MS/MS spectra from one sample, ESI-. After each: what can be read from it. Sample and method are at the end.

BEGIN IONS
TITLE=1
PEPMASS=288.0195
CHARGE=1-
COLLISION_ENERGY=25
162.020 4
164.035 10 C8H6NO3-
208.062 5 C10H10NO4-
243.992 100 C8H6NO6S-
288.019 12 precursor
END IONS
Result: C10H10NO7S- fits the precursor and fragments; [M-H]- of C10H11NO7S. Structure not assigned.

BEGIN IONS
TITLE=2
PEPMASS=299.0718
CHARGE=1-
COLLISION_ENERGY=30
89.024 8 C3H5O3-
96.960 3
151.022 36 C8H7OS-
154.947 5
195.012 6 C9H7O3S-
212.039 100 C9H10NO3S-
213.008 4
218.997 2
231.019 5
END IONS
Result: Likely formula C12H16N2O5S ([M-H]-, ion C12H15N2O5S-). (p = 0.98).
Candidates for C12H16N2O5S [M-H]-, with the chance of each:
29% NC(CSc1cc(CC(N)C(=O)O)ccc1O)C(=O)O
4% NC(CSc1cc(O)cc(CC(N)C(=O)O)c1)C(=O)O (in silico)
67% not listed

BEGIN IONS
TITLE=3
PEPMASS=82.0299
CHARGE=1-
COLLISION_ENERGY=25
64.019 23 C4H2N-
65.998 10 C3NO-
67.006 8 C3HNO-•
82.030 100 precursor
END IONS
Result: Likely formula C4H5NO ([M-H]-, ion C4H4NO-). (p = 0.92).

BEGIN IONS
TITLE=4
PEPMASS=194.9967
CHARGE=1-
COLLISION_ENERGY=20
80.965 86 HO3S-
96.960 7 HO4S-
150.056 5
160.842 11
194.997 100 precursor
END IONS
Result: Likely formula C5H8O6S ([M-H]-, ion C5H7O6S-). (p = 0.96).
Candidates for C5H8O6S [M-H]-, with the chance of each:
7% O=C(O)C(=O)CCCS(=O)(=O)O (in silico)
5% 2-oxo-4-sulfopentanoic acid, CC(CC(=O)C(=O)O)S(=O)(=O)O
3% COC(=O)C(=O)CCS(=O)(=O)O (in silico)
85% not listed

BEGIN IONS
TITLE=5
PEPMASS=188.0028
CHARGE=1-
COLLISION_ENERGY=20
79.957 2
88.040 1 C3H6NO2-
98.025 1 C4H4NO2-
108.045 3 C6H6NO-
124.040 3 C6H6NO2-
143.899 1
144.067 1
159.894 1
170.046 1
188.002 100 precursor
END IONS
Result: Level 4: C6H7NO4S | [M-H]-.

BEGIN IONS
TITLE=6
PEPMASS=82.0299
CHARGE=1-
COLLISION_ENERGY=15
64.019 2 C4H2N-
65.998 1 C3NO-
67.006 1 C3HNO-•
82.030 100 precursor
END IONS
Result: Likely formula C4H5NO ([M-H]-, ion C4H4NO-). (p = 0.92).

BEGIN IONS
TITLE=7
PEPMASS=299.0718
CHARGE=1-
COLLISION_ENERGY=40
89.024 11 C3H5O3-
96.960 4
138.014 9
151.022 100 C8H7OS-
154.947 2
156.982 2
195.012 6 C9H7O3S-
212.039 43 C9H10NO3S-
END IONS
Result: Likely formula C12H16N2O5S ([M-H]-, ion C12H15N2O5S-). (p = 0.99).
Candidates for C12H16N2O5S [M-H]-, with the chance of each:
29% NC(CSc1cc(CC(N)C(=O)O)ccc1O)C(=O)O
4% NC(CSc1cc(O)cc(CC(N)C(=O)O)c1)C(=O)O (in silico)
67% not listed

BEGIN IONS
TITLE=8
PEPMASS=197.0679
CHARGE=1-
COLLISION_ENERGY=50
65.998 6 C3NO-
78.959 19
80.965 19
82.017 89 C3H2N2O-•
82.961 13
96.020 5 C3H2N3O-
96.960 6
97.028 100 C3H3N3O-•
97.040 90 C4H5N2O-
98.035 5 C3H4N3O-
116.928 11
123.007 10 C4HN3O2-•
125.023 17 C4H3N3O2-•
140.046 11 C5H6N3O2-
152.894 5
154.049 20 C5H6N4O2-•
160.842 31
162.839 90
END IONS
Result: Likely formula C7H10N4O3 ([M-H]-, ion C7H9N4O3-). (p = 0.98).

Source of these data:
Source given for the study: Homo sapiens
Title: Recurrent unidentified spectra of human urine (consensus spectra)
